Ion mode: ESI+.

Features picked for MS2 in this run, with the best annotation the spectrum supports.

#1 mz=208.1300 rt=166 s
mz=84.960 int=14 | mz=102.970 int=3 | mz=120.080 int=3 <C8H10N+ (C4H8O2 lost)> | mz=124.039 int=6 <C6H6NO2+ (C6H12 lost)> | mz=143.997 int=5 | mz=148.111 int=3 <C10H14N+ (C2H4O2 lost)> | mz=162.054 int=4 | mz=162.091 int=5 <C10H12NO+ (C2H6O lost)> | mz=162.127 int=12 <C11H16N+ (CH2O2 lost)> | mz=190.049 int=8 | mz=190.086 int=16 | mz=190.122 int=37 <C12H16NO+ (H2O lost)> | mz=191.033 int=5 | mz=208.134 int=100 <precursor>
Which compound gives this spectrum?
The ion is C12H18NO2+. (p = 0.92)

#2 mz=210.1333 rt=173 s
mz=91.075 int=6 <C4H11O2+> | mz=103.039 int=44 <C4H7O3+> | mz=103.075 int=100 <C5H11O2+> | mz=110.096 int=2 | mz=117.091 int=3 | mz=121.086 int=5 | mz=131.070 int=4 <C6H11O3+ (C2H9NO2 lost)> | mz=135.101 int=3 | mz=147.101 int=4 <C7H15O3+ (CH5NO2 lost)> | mz=164.069 int=2 | mz=164.107 int=7 | mz=192.064 int=3 | mz=192.101 int=21 | mz=193.107 int=8
Which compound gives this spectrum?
C8H20NO5+; most likely C8H16O5 as [M+NH4]+. No structure assigned. (p = 0.94)

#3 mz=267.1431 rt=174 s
mz=89.060 int=10 <C4H9O2+> | mz=99.044 int=100 <C5H7O2+> | mz=103.039 int=5 <C4H7O3+> | mz=117.054 int=14 <C5H9O3+> | mz=133.086 int=4 | mz=161.081 int=8 <C7H13O4+> | mz=161.096 int=2 | mz=203.104 int=2 | mz=221.079 int=2 | mz=223.144 int=2 | mz=231.149 int=2 | mz=249.127 int=5 | mz=249.159 int=4 | mz=250.106 int=3
What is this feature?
C11H23O7+; most likely C11H22O7 as [M+H]+. No structure assigned. (p = 0.96)

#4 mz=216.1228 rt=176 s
mz=86.060 int=47 <C4H8NO+> | mz=87.044 int=43 <C4H7O2+> | mz=95.049 int=37 <C6H7O+> | mz=99.044 int=13 <C5H7O2+> | mz=104.070 int=92 <C4H10NO2+> | mz=113.059 int=100 <C6H9O2+> | mz=135.080 int=14 <C9H11O+ (CH7NO3 lost)> | mz=139.075 int=12 <C8H11O2+ (C2H7NO2 lost)> | mz=141.054 int=12 <C7H9O3+ (C3H9NO lost)> | mz=163.075 int=16 <C10H11O2+ (2 H2O + NH3 lost)> | mz=181.086 int=39 <C10H13O3+ (H2O + NH3 lost)> | mz=198.112 int=29 <C10H16NO3+ (H2O lost)> | mz=199.096 int=24 <C10H15O4+ (NH3 lost)> | mz=216.122 int=19 <precursor>
Identity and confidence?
C10H18NO4+; most likely C10H17NO4 as [M+H]+. No structure assigned. (p = 0.96)

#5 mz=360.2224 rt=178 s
mz=87.044 int=100 <C4H7O2+> | mz=89.060 int=10 <C4H9O2+> | mz=95.049 int=3 | mz=97.065 int=2 | mz=103.039 int=1 | mz=113.059 int=7 <C6H9O2+> | mz=117.091 int=3 | mz=131.070 int=28 <C6H11O3+> | mz=133.086 int=4 | mz=157.086 int=2 | mz=175.096 int=6 <C8H15O4+> | mz=201.111 int=2 | mz=219.122 int=13 | mz=307.174 int=6 <C14H27O7+ (2 H2O + NH3 lost)>
Best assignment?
The ion is C14H34NO9+. Another ion of the same compound would help confirm this. (p = 0.94)

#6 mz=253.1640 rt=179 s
mz=87.044 int=4 <C4H7O2+> | mz=89.060 int=100 <C4H9O2+> | mz=103.075 int=43 <C5H11O2+> | mz=133.086 int=38 | mz=147.080 int=4 | mz=147.101 int=7 <C7H15O3+> | mz=161.096 int=4 | mz=177.112 int=6 <C8H17O4+ (C3H8O2 lost)> | mz=189.090 int=6 | mz=195.122 int=10 <C8H19O5+ (C3H6O lost)> | mz=208.096 int=9 | mz=235.095 int=4 | mz=235.110 int=5 | mz=235.146 int=4
What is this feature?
The ion is C11H25O6+. (p = 1.00)

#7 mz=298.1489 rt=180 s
mz=87.044 int=100 <C4H7O2+> | mz=89.060 int=31 <C4H9O2+> | mz=99.044 int=63 <C5H7O2+> | mz=103.039 int=43 <C4H7O3+> | mz=103.075 int=26 <C5H11O2+> | mz=117.054 int=54 <C5H9O3+> | mz=131.070 int=10 <C6H11O3+> | mz=133.086 int=18 | mz=161.081 int=14 <C7H13O4+> | mz=175.096 int=25 <C8H15O4+> | mz=195.122 int=24 <C8H19O5+> | mz=235.117 int=28 <C10H19O6+ (CH5NO2 lost)> | mz=253.164 int=15 | mz=280.118 int=14
What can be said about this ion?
C11H24NO8+; most likely C11H20O8 as [M+NH4]+. No structure assigned. Likely class: Carboxylic acids and derivatives. (p = 0.96)

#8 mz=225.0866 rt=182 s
mz=119.085 int=3 <C9H11+> | mz=133.076 int=3 <C8H9N2+ (C2H4O4 lost)> | mz=147.080 int=3 | mz=161.071 int=19 <C9H9N2O+ (CH2O2 + H2O lost)> | mz=161.095 int=4 | mz=165.091 int=5 | mz=179.082 int=15 <C9H11N2O2+ (CH2O2 lost)> | mz=179.104 int=3 | mz=180.088 int=5 <C9H12N2O2+•> | mz=181.075 int=16 | mz=189.091 int=3 | mz=207.077 int=27 <C10H11N2O3+ (H2O lost)> | mz=207.101 int=3 | mz=225.087 int=100 <precursor>
Identity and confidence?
C10H13N2O4+; most likely C10H12N2O4 as [M+H]+. No structure assigned. (p = 0.92)
